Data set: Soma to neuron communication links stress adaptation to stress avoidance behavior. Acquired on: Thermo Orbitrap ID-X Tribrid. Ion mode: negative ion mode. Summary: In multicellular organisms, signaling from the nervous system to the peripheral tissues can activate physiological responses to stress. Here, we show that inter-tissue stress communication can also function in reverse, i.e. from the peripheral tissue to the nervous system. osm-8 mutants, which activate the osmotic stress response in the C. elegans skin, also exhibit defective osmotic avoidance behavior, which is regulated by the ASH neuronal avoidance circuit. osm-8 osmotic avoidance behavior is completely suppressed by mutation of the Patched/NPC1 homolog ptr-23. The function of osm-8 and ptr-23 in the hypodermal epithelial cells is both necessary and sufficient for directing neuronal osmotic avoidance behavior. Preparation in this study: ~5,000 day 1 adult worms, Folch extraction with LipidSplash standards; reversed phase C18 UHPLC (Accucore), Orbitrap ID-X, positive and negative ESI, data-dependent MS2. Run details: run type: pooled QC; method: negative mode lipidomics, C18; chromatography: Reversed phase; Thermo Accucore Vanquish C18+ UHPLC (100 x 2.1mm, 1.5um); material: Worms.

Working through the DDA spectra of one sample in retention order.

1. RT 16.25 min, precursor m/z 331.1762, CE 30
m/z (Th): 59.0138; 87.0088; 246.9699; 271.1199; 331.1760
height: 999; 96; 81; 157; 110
label: C2H3O2-; C3H3O3-; -; -; precursor
Composition C16H27O7-; not identified further.

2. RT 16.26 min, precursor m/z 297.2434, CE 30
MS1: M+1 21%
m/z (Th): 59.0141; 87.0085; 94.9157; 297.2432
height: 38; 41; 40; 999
label: C2H3O2-; C3H3O3-; -; precursor
Composition C18H33O3-; not identified further.

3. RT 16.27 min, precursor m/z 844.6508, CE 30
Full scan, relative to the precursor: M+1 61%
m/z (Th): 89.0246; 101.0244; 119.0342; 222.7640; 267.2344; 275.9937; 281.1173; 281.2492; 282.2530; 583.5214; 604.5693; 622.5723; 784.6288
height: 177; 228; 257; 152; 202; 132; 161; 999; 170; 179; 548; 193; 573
label: C3H5O3-; C4H5O3-; C4H7O4-; -; -; -; C18H17O3-; C18H33O2-; -; -; -; -; C45H86NO9-
Likely formula C45H87NO9 ([M+CH3COO]-, ion C47H90NO11-).

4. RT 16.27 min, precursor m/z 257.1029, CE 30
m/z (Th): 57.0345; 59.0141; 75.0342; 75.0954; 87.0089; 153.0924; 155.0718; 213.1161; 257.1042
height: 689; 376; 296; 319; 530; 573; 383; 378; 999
label: C3H5O-; C2H3O2-; -; -; C3H3O3-; C9H13O2-; C8H11O3-; -; precursor
Composition C12H17O6-; not identified further.

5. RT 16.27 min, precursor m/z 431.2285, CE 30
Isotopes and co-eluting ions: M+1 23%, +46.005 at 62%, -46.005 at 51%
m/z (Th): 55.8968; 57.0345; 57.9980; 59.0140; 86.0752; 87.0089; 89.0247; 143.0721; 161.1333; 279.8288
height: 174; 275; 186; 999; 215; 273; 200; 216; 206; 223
label: -; C3H5O-; -; C2H3O2-; -; C3H3O3-; C3H5O3-; C7H11O3-; C12H17-; -
Composition C21H35O9-; not identified further.

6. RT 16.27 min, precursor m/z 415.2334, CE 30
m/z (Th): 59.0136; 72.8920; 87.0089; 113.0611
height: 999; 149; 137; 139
label: C2H3O2-; -; C3H3O3-; C6H9O2-
Composition C21H35O8-; not identified further.

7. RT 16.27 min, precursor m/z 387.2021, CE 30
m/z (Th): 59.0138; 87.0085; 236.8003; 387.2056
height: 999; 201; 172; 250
label: C2H3O2-; C3H3O3-; -; precursor
Composition C19H31O8-; not identified further.

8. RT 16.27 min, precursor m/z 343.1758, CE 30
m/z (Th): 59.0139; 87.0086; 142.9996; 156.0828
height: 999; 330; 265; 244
label: C2H3O2-; C3H3O3-; -; -
Composition C17H27O7-; not identified further.

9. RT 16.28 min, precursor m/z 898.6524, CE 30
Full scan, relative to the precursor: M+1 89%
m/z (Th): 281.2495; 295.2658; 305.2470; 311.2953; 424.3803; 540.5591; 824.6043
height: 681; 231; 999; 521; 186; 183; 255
Unassigned.

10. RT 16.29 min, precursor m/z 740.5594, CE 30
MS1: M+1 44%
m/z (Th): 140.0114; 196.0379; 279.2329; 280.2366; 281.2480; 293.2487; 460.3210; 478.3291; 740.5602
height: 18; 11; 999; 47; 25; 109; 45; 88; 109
label: -; -; C18H31O2-; -; -; C19H33O2-; C24H47NO5P-; C24H49NO6P-; precursor
Composition C42H79NO7P-; not identified further.

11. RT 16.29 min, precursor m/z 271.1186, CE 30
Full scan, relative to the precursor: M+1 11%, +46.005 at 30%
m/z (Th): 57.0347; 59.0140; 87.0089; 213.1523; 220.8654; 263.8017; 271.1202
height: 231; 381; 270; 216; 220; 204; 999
label: C3H5O-; C2H3O2-; C3H3O3-; -; -; -; precursor
Composition C13H19O6-; not identified further.

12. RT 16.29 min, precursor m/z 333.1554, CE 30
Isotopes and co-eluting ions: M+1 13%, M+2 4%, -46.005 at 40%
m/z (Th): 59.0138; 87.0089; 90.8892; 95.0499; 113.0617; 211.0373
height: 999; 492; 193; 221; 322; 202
label: C2H3O2-; C3H3O3-; -; C6H7O-; C6H9O2-; -
Composition C15H25O8-; not identified further.

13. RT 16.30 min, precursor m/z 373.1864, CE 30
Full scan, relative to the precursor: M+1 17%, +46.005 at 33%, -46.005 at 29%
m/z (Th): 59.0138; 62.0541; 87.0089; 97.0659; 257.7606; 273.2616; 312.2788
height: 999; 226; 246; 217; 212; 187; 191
label: C2H3O2-; -; C3H3O3-; C6H9O-; -; -; -
Composition C18H29O8-; not identified further.

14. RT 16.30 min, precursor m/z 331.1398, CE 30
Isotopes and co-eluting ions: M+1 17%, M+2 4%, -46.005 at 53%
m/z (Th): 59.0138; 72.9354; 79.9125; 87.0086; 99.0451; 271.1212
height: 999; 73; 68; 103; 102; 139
label: C2H3O2-; -; -; C3H3O3-; C5H7O2-; -
Composition C15H23O8-; not identified further.

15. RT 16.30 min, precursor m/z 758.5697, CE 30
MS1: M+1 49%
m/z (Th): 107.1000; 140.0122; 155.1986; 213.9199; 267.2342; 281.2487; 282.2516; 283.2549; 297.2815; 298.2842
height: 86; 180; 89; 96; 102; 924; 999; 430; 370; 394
label: -; C2H7NO4P-; -; -; -; C18H33O2-; -; -; -; -
[M-H]- of PE 18:1_19:0, C42H82NO8P (rule-based lipid annotation).

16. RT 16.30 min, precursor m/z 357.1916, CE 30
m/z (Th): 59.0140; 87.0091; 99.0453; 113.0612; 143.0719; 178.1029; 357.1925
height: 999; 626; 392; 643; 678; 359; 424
label: C2H3O2-; C3H3O3-; C5H7O2-; C6H9O2-; C7H11O3-; -; precursor
Composition C18H29O7-; not identified further.

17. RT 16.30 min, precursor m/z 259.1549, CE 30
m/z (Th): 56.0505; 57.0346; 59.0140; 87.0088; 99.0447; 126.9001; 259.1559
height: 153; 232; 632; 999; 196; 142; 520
label: -; C3H5O-; C2H3O2-; C3H3O3-; C5H7O2-; -; precursor
Composition C13H23O5-; not identified further.

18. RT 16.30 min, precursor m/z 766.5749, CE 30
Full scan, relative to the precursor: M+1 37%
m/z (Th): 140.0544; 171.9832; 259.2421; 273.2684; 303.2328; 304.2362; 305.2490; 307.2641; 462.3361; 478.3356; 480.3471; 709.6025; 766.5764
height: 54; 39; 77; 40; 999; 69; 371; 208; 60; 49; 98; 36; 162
label: -; -; -; -; C20H31O2-; -; C20H33O2-; C20H35O2-; C24H49NO5P-; -; C24H51NO6P-; -; precursor
Likely formula C44H82NO7P ([M-H]-, ion C44H81NO7P-).

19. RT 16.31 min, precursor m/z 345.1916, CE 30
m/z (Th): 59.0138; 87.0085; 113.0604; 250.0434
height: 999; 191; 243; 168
label: C2H3O2-; C3H3O3-; C6H9O2-; -
Composition C17H29O7-; not identified further.

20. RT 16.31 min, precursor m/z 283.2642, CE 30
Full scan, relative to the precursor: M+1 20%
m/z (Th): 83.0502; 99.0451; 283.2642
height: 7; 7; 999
label: C5H7O-; C5H7O2-; precursor
Composition C18H35O2-; not identified further. Possibly formed in the source.

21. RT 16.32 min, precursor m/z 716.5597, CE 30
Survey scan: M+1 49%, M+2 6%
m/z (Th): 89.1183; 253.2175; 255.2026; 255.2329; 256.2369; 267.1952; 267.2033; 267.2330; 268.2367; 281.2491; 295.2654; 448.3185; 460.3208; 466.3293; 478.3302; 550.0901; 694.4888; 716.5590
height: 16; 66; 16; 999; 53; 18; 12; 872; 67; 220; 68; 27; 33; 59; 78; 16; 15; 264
label: -; C16H29O2-; -; C16H31O2-; -; -; -; C17H31O2-; -; C18H33O2-; -; -; -; C23H49NO6P-; C24H49NO6P-; -; -; precursor
Composition C40H79NO7P-; not identified further.

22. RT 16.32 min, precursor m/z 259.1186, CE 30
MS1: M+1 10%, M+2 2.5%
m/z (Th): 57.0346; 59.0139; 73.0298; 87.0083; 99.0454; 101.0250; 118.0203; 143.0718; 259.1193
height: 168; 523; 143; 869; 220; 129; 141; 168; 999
label: C3H5O-; C2H3O2-; C3H5O2-; C3H3O3-; C5H7O2-; C4H5O3-; -; C7H11O3-; precursor
Composition C12H19O6-; not identified further.

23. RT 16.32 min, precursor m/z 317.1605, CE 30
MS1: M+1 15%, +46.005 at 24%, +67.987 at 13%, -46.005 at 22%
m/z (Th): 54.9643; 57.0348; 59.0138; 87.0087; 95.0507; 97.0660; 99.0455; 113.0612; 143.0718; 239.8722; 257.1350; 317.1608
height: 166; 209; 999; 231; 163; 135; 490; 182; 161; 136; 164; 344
label: -; C3H5O-; C2H3O2-; C3H3O3-; C6H7O-; C6H9O-; C5H7O2-; C6H9O2-; C7H11O3-; -; -; precursor
Composition C15H25O7-; not identified further.

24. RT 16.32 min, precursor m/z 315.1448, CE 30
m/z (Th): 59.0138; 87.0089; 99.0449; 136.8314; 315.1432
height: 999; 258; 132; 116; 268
label: C2H3O2-; C3H3O3-; C5H7O2-; -; precursor
Composition C15H23O7-; not identified further.

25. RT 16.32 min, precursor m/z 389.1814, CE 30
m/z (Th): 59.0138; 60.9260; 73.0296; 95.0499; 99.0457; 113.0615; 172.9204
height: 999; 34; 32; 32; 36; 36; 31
label: C2H3O2-; -; -; -; -; -; -
Composition C18H29O9-; not identified further.
